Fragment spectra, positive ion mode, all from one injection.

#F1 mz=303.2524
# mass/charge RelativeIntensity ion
1 285.242 100 C17H33O3+ (H2O lost)
2 267.211 4
3 229.216 13 C14H29O2+ (C3H6O2 lost)
4 211.206 37 C14H27O+ (C3H8O3 lost)
5 193.195 4 C14H25+
6 175.148 4
7 147.117 5
8 137.132 13 C10H17+
9 135.117 7
10 133.101 5
11 123.117 24 C9H15+
12 121.101 10
13 111.117 16 C8H15+
14 109.101 45 C8H13+
15 107.086 7
16 105.070 7
17 97.101 19 C7H13+
18 95.085 86 C7H11+
19 93.070 4
20 85.101 52 C6H13+
21 83.086 18 C6H11+
22 81.070 47 C6H9+
Annotation?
C17H34O4, [M+H]+: MG 14:0 or an isomer (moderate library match). Compound class: monoacylglycerol. tR 341 s.

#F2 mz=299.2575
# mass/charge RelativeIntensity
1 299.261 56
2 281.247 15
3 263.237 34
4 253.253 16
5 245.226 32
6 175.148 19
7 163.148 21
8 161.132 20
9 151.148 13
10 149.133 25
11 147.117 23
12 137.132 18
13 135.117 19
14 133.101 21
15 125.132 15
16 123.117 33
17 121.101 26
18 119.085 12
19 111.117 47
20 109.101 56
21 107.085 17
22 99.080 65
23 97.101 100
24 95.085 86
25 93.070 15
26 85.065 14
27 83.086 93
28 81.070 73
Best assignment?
No annotation. tR 342 s.

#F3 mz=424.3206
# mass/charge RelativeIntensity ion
1 424.318 10 C28H42NO2+ (precursor)
2 389.306 4
3 383.238 10
4 269.226 4 C20H29+
5 245.226 4 C18H29+
6 203.179 5 C15H23+
7 161.133 5 C12H17+
8 147.116 4 C11H15+
9 145.101 4 C11H13+
10 138.091 24 C8H12NO+
11 135.117 6 C10H15+
12 133.101 7 C10H13+
13 131.085 4 C10H11+
14 123.117 4 C9H15+
15 121.101 10 C9H13+
16 121.065 100 C8H9O+
17 119.085 9 C9H11+
18 112.076 5 C6H10NO+
19 109.101 8 C8H13+
20 107.086 8 C8H11+
21 105.070 6 C8H9+
22 95.086 11 C7H11+
23 93.070 9 C7H9+
24 91.054 5 C7H7+
25 81.070 10 C6H9+
26 79.054 4 C6H7+
Best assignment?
Composition C28H42NO2+; not identified further. Likely class: Phenols. Confidence 1.00. tR 371 s.

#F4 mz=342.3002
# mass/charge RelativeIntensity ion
1 325.272 21 C20H37O3+ (NH3 lost)
2 324.327 20
3 307.262 100 C20H35O2+ (H2O + NH3 lost)
4 301.138 5
5 297.224 22
6 289.252 17 C20H33O+ (2 H2O + NH3 lost)
7 287.347 5
8 279.231 26 C18H31O2+ (C2H9NO lost)
9 175.148 5 C13H19+
10 163.148 5 C12H19+
11 149.133 8 C11H17+
12 147.117 6 C11H15+
13 137.132 9 C10H17+
14 135.117 10 C10H15+
15 133.101 7 C10H13+
16 123.117 22 C9H15+
17 121.101 18 C9H13+
18 119.085 7 C9H11+
19 111.117 6 C8H15+
20 109.101 42 C8H13+
21 107.086 20 C8H11+
22 97.101 18 C7H13+
23 95.086 53 C7H11+
24 93.070 9 C7H9+
25 85.065 5 C5H9O+
26 83.085 17 C6H11+
27 81.070 38 C6H9+
28 79.055 5 C6H7+
What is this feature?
Ion C20H40NO3+, likely [M+NH4]+ of C20H36O3; structure open. Confidence 0.90. tR 336 s.

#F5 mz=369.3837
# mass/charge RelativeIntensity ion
1 369.384 100 C23H49N2O+ (precursor)
2 352.358 24 C23H46NO+ (NH3 lost)
3 274.981 3
4 214.945 3
5 154.078 10
6 119.085 9 C9H11+
7 109.101 5 C8H13+
8 103.123 7 C5H15N2+
9 95.086 6 C7H11+
10 86.096 72 C5H12N+
11 81.070 4 C6H9+
What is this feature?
Ion C23H49N2O+, likely [M+H]+ of C23H48N2O; structure open. Likely class: Fatty Acyls. Confidence 0.98. tR 341 s.

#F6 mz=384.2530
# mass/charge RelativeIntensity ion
1 384.253 70 C24H34NO3+ (precursor)
2 311.165 6 C20H23O3+ (C4H11N lost)
3 283.169 18 C19H23O2+
4 227.128 7
5 189.127 7
6 187.076 11 C12H11O2+
7 175.075 7 C11H11O2+
8 165.091 6
9 161.060 13 C10H9O2+
10 149.059 4 C9H9O2+
11 135.117 5
12 135.044 100 C8H7O2+
13 133.065 4
14 131.049 10 C9H7O+
15 123.044 6 C7H7O2+
16 121.101 4
17 121.065 7
18 120.066 53
19 109.101 7 C8H13+
20 107.086 4
21 102.055 22
22 95.085 9 C7H11+
23 93.070 6
24 86.097 26 C5H12N+
25 81.070 7 C6H9+
Which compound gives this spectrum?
Formula C24H33NO3, ion [M+H]+. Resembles guineensine (CC(C)CNC(=O)C=CC=CCCCCCCC=Cc1ccc2c(c1)OCO2) but not peak for peak; possibly an isomer. Branching and double-bond position are not determined by this spectrum. Belongs to Organoheterocyclic compounds > Benzodioxoles. tR 356 s.

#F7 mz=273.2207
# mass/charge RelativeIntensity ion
1 273.223 5 C19H29O+ (precursor)
2 231.174 67 C16H23O+ (C3H6 lost)
3 175.112 4 C12H15O+ (C7H14 lost)
4 163.112 10 C11H15O+
5 161.096 14 C11H13O+
6 147.080 100 C10H11O+
7 143.085 5 C11H11+
8 131.085 6 C10H11+
9 121.065 26 C8H9O+
Annotation?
Composition C19H29O+; not identified further. Likely class: Prenol lipids. Confidence 1.00. tR 359 s.
Ranked candidates for C19H28O [M+H]+: CC(C)c1ccc2c(c1O)CC1C(C)(C)CCCC21C: 0.09 | COc1c(C(C)C)ccc2c1CCC1CCCCC21C (in silico): 0.05 | not listed: 0.86

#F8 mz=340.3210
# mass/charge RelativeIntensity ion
1 340.321 11 C21H42NO2+ (precursor)
2 322.310 68 C21H40NO+ (H2O lost)
3 280.300 100 C19H38N+ (C2H4O2 lost)
4 123.117 7 C9H15+
5 111.117 6 C8H15+
6 109.101 19 C8H13+
7 97.101 12 C7H13+
8 95.085 29 C7H11+
9 83.086 13 C6H11+
10 81.070 22 C6H9+
Identity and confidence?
Ion C21H42NO2+, likely [M+H]+ of C21H41NO2; structure open. Confidence 0.91. tR 377 s.
Ranked candidates for C21H41NO2 [M+H]+: N-[(E,2S,3R)-3-hydroxynonadec-5-en-2-yl]acetamide, CCCCCCCCCCCCCC=CCC(O)C(C)NC(C)=O: 0.18 | not listed: 0.82

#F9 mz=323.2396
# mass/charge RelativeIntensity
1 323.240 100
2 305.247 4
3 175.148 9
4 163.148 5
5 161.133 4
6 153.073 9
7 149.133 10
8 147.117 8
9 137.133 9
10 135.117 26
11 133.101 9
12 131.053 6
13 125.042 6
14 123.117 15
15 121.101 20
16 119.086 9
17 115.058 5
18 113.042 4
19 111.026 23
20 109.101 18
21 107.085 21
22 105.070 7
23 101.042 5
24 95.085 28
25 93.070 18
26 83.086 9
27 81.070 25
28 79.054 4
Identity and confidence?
Unknown. tR 352 s.

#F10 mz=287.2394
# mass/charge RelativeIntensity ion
1 287.240 100 C17H35OS+ (precursor)
2 269.228 2
3 217.162 1 C12H25OS+ (C5H10 lost)
4 203.146 1 C11H23OS+ (C6H12 lost)
5 202.058 2
6 185.135 1 C11H21S+
7 147.117 1
8 125.133 1 C9H17+
9 123.117 2 C9H15+
10 119.052 1 C5H11OS+
11 115.058 1 C6H11S+
12 111.117 4 C8H15+
13 109.101 3 C8H13+
14 107.085 1 C8H11+
15 105.037 2 C4H9OS+
16 101.042 3 C5H9S+
17 97.101 11 C7H13+
18 95.085 5 C7H11+
19 91.021 2 C3H7OS+
20 87.026 4 C4H7S+
21 85.101 3 C6H13+
22 83.086 11 C6H11+
23 81.070 4 C6H9+
24 77.006 5 C2H5OS+
What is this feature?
Ion C17H35OS+, likely [M+H]+ of C17H34OS; structure open. Confidence 0.93. tR 367 s.

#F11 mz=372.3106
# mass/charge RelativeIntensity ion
1 337.273 51 C21H37O3+ (H2O + NH3 lost)
2 331.222 19
3 263.237 89 C18H31O+
4 245.226 100 C18H29+
5 189.164 12 C14H21+
6 179.179 11 C13H23+
7 175.148 23 C13H19+
8 165.164 12 C12H21+
9 163.148 26 C12H19+
10 161.133 26 C12H17+
11 151.148 15 C11H19+
12 149.133 22 C11H17+
13 147.117 19 C11H15+
14 137.132 21 C10H17+
15 135.117 22 C10H15+
16 133.101 26 C10H13+
17 123.117 38 C9H15+
18 121.101 33 C9H13+
19 119.086 15 C9H11+
20 111.117 12 C8H15+
21 109.101 61 C8H13+
22 107.085 18 C8H11+
23 105.070 13 C8H9+
24 97.101 23 C7H13+
25 95.086 90 C7H11+
26 93.070 24 C7H9+
27 83.086 26 C6H11+
28 81.070 83 C6H9+
What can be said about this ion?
Lipid MG 18:2 (C21H38O4, [M+NH4]+), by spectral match. (monoacylglycerol). tR 362 s.

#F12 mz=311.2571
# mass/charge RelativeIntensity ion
1 293.247 29 C19H33O2+ (H2O lost)
2 279.232 65
3 275.236 11 C19H31O+ (2 H2O lost)
4 261.221 18
5 251.237 20
6 243.211 15
7 233.226 8
8 169.159 72
9 151.148 13 C11H19+
10 149.133 11 C11H17+
11 137.132 11 C10H17+
12 135.117 18 C10H15+
13 135.080 19 C9H11O+
14 133.101 10 C10H13+
15 131.085 7
16 123.117 19 C9H15+
17 121.101 23 C9H13+
18 109.101 43 C8H13+
19 107.085 23 C8H11+
20 97.101 12 C7H13+
21 97.065 8 C6H9O+
22 95.086 100 C7H11+
23 95.049 9 C6H7O+
24 93.070 23 C7H9+
25 85.101 30 C6H13+
26 83.086 22 C6H11+
27 81.070 50 C6H9+
28 79.054 11 C6H7+
Best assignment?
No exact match. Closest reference: FA 20:2 ([M+H]+ 309.2788), shifted by +1.9793 (+O -CH2). That gives C19H34O3 ([M+H]+). The link is tentative. tR 340 s.

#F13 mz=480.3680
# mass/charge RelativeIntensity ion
1 427.320 20 C28H43O3+ (2 H2O + NH3 lost)
2 277.216 100 C18H29O2+
3 273.221 38 C19H29O+
4 259.205 16 C18H27O+
5 231.174 35 C16H23O+
6 201.127 20 C14H17O+
7 189.112 62 C9H17O4+
8 179.143 19 C12H19O+
9 173.117 43 C9H17O3+
10 163.112 37 C11H15O+
11 161.132 23 C12H17+
12 155.107 18 C9H15O2+
13 151.112 40 C10H15O+
14 149.096 17 C10H13O+
15 147.080 32 C10H11O+
16 135.080 29 C9H11O+
17 125.096 48 C8H13O+
18 121.065 28 C8H9O+
19 119.085 16 C9H11+
20 109.101 29 C8H13+
21 109.065 29 C7H9O+
22 107.085 18 C8H11+
23 99.080 22 C6H11O+
24 97.101 44 C7H13+
25 95.085 19 C7H11+
26 93.070 15 C7H9+
27 83.086 27 C6H11+
28 81.070 28 C6H9+
Identity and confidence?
Tentative composition C28H50NO5+. Confidence 0.86. tR 339 s.

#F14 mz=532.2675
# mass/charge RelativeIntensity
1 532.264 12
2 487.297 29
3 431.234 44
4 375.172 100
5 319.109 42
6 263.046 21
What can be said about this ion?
Not annotated. tR 368 s.

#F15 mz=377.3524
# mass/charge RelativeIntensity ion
1 377.353 87 C24H45N2O+ (precursor)
2 359.342 100 C24H43N2+ (H2O lost)
3 149.107 40 C9H13N2+
What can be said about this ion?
Ion C24H45N2O+, likely [M+H]+ of C24H44N2O; structure open. Confidence 0.92. tR 350 s.

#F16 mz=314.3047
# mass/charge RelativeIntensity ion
1 314.305 6 C19H40NO2+ (precursor)
2 296.295 58 C19H38NO+ (H2O lost)
3 254.284 100 C17H36N+ (C2H4O2 lost)
4 97.101 9 C7H13+
5 83.086 8 C6H11+
Which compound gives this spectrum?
Ion C19H40NO2+, likely [M+H]+ of C19H39NO2; structure open. Likely class: Carboxylic acids and derivatives. Confidence 0.95. tR 369 s.
Ranked candidates for C19H39NO2 [M+H]+: CCCCCCCCCCCCCCC(O)C(C)NC(C)=O (in silico): 0.10 | not listed: 0.90

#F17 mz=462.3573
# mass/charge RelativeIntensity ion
1 427.318 19
2 409.311 8 C28H41O2+ (2 H2O + NH3 lost)
3 385.272 8
4 367.262 12 C25H35O2+ (C3H13NO2 lost)
5 299.200 7
6 257.190 29 C18H25O+
7 245.190 82 C17H25O+
8 243.174 42 C17H23O+
9 215.143 15 C15H19O+
10 203.143 100 C14H19O+
11 201.128 15 C14H17O+
12 187.112 11 C13H15O+
13 165.127 14 C11H17O+
14 163.112 22 C11H15O+
15 147.117 38 C11H15+
16 133.065 8 C9H9O+
17 123.117 17 C9H15+
18 121.101 13 C9H13+
19 121.065 7 C8H9O+
20 119.086 14 C9H11+
21 109.101 6 C8H13+
22 107.086 9 C8H11+
23 105.070 34 C8H9+
24 95.086 11 C7H11+
25 93.070 7 C7H9+
26 91.054 9 C7H7+
27 83.086 6 C6H11+
28 81.070 27 C6H9+
What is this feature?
Tentative composition C28H48NO4+. Confidence 0.80. tR 375 s.

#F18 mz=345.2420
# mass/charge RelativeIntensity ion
1 327.232 6 C22H31O2+ (H2O lost)
2 303.195 17 C19H27O3+ (C3H6 lost)
3 285.184 53 C19H25O2+ (C3H8O lost)
4 267.174 6 C19H23O+ (C3H10O2 lost)
5 189.127 25 C13H17O+
6 187.112 5 C13H15O+
7 173.096 9 C12H13O+
8 171.080 5 C12H11O+
9 163.112 9 C11H15O+
10 161.096 14 C11H13O+
11 159.080 10 C11H11O+
12 147.080 100 C10H11O+
13 121.065 6 C8H9O+
Best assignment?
Ion C22H33O3+, likely [M+H]+ of C22H32O3; structure open. Confidence 0.78. tR 365 s.

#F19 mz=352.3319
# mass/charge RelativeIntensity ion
1 352.332 98 C21H42N3O+ (precursor)
2 293.283 14 C20H37O+ (CH5N3 lost)
3 292.299 100 C20H38N+ (CH4N2O lost)
4 95.085 4 C7H11+
5 83.049 18 C5H7O+
Which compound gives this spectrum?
Composition C21H42N3O+; not identified further. Confidence 0.93. tR 346 s.

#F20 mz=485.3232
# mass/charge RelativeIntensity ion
1 485.323 100 C28H46NaO5+ (precursor)
2 467.313 9 C28H44NaO4+ (H2O lost)
3 443.277 3 C25H40NaO5+ (C3H6 lost)
4 336.227 4
5 335.219 16 C18H32NaO4+
6 319.224 7 C18H32NaO3+
7 317.208 6 C18H30NaO3+
8 279.157 2 C14H24NaO4+
9 277.213 4 C16H30NaO2+
10 265.141 11 C13H22NaO4+
11 247.130 3 C13H20NaO3+
12 236.138 3
13 235.130 3 C12H20NaO3+
14 221.115 2 C11H18NaO3+
15 209.115 1 C10H18NaO3+
16 207.136 2 C11H20NaO2+
17 195.099 32 C9H16NaO3+
18 193.120 22 C10H18NaO2+
19 181.084 2 C8H14NaO3+
20 172.086 6 C10H13NaO+•
Which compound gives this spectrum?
Ion C28H46NaO5+, likely [M+Na]+ of C28H46O5; structure open. Confidence 0.98. tR 337 s.

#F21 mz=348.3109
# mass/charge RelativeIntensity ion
1 313.273 100 C19H37O3+ (H2O + NH3 lost)
2 257.248 7 C16H33O2+ (C3H9NO2 lost)
3 239.237 30 C16H31O+
4 221.227 4 C16H29+
5 137.133 5 C10H17+
6 123.117 11 C9H15+
7 109.101 18 C8H13+
8 97.101 11 C7H13+
9 95.086 29 C7H11+
10 85.101 19 C6H13+
11 83.086 16 C6H11+
12 81.070 19 C6H9+
Best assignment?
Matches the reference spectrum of MG 16:0: C19H38O4, ion [M+NH4]+. Compound class: monoacylglycerol. tR 379 s.

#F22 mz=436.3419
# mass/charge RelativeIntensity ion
1 225.163 21 C17H21+
2 211.148 26 C16H19+
3 199.148 22 C15H19+
4 185.133 40 C14H17+
5 183.117 27 C14H15+
6 173.133 35 C13H17+
7 171.117 59 C13H15+
8 169.101 26 C13H13+
9 159.117 42 C12H15+
10 157.101 44 C12H13+
11 147.117 22 C11H15+
12 145.101 56 C11H13+
13 143.085 41 C11H11+
14 135.117 30 C10H15+
15 133.101 53 C10H13+
16 131.086 86 C10H11+
17 129.070 44 C10H9+
18 121.101 45 C9H13+
19 119.085 59 C9H11+
20 117.070 69 C9H9+
21 109.101 29 C8H13+
22 107.086 42 C8H11+
23 105.070 54 C8H9+
24 95.085 65 C7H11+
25 93.070 75 C7H9+
26 91.054 100 C7H7+
27 81.070 74 C6H9+
28 79.054 54 C6H7+
Annotation?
Composition C26H46NO4+; not identified further. Confidence 0.99. tR 355 s.

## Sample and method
Sample origin: Homo sapiens
Acquired on: Q Exactive
Sample: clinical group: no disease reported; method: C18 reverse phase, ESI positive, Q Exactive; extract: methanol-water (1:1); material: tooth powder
Title: phase2 1000 teeth
